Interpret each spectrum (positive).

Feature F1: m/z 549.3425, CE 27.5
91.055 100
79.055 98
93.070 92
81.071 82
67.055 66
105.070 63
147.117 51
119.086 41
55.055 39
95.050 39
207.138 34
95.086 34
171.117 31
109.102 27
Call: Best ion formula, uncertain: C31H49O8+.
Peak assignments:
- 207.138 C13H19O2+
- 171.117 C13H15+
- 147.117 C11H15+
- 119.086 C9H11+
- 109.102 C8H13+
- 105.070 C8H9+
- 95.086 C7H11+
- 95.050 C6H7O+
- 93.070 C7H9+
- 91.055 C7H7+
- 81.071 C6H9+
- 79.055 C6H7+
- 67.055 C5H7+
- 55.055 C4H7+

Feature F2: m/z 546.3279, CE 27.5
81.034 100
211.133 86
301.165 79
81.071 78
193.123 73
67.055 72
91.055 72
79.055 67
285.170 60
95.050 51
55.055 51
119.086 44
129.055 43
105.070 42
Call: Likely formula C27H44O10 ([M+NH4]+, ion C27H48NO10+).
Peak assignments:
- 301.165 C15H25O6+
- 285.170 C15H25O5+
- 211.133 C12H19O3+
- 193.123 C12H17O2+
- 129.055 C6H9O3+
- 119.086 C9H11+
- 105.070 C8H9+
- 95.050 C6H7O+
- 91.055 C7H7+
- 81.071 C6H9+
- 81.034 C5H5O+
- 79.055 C6H7+
- 67.055 C5H7+
- 55.055 C4H7+

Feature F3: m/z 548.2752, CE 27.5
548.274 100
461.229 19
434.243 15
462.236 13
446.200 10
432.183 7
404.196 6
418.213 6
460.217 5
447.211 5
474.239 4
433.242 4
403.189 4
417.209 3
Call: Unassigned.

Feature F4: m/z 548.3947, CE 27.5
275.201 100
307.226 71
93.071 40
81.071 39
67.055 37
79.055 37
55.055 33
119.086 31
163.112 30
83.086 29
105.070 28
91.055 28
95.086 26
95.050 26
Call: Ion formula C32H54NO6+; adduct and structure open.
Peak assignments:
- 307.226 C19H31O3+
- 275.201 C18H27O2+
- 163.112 C11H15O+
- 119.086 C9H11+
- 105.070 C8H9+
- 95.086 C7H11+
- 95.050 C6H7O+
- 93.071 C7H9+
- 91.055 C7H7+
- 83.086 C6H11+
- 81.071 C6H9+
- 79.055 C6H7+
- 67.055 C5H7+
- 55.055 C4H7+

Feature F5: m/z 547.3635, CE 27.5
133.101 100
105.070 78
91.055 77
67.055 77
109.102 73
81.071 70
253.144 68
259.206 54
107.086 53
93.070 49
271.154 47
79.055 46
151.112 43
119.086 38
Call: Ion formula C32H51O7+; adduct and structure open.
Peak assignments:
- 271.154 C14H23O5+
- 259.206 C18H27O+
- 253.144 C14H21O4+
- 151.112 C10H15O+
- 133.101 C10H13+
- 119.086 C9H11+
- 109.102 C8H13+
- 107.086 C8H11+
- 105.070 C8H9+
- 93.070 C7H9+
- 91.055 C7H7+
- 81.071 C6H9+
- 79.055 C6H7+
- 67.055 C5H7+

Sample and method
Study organism: Nyssa sinensis
Acquired on: Q Exactive
Dataset: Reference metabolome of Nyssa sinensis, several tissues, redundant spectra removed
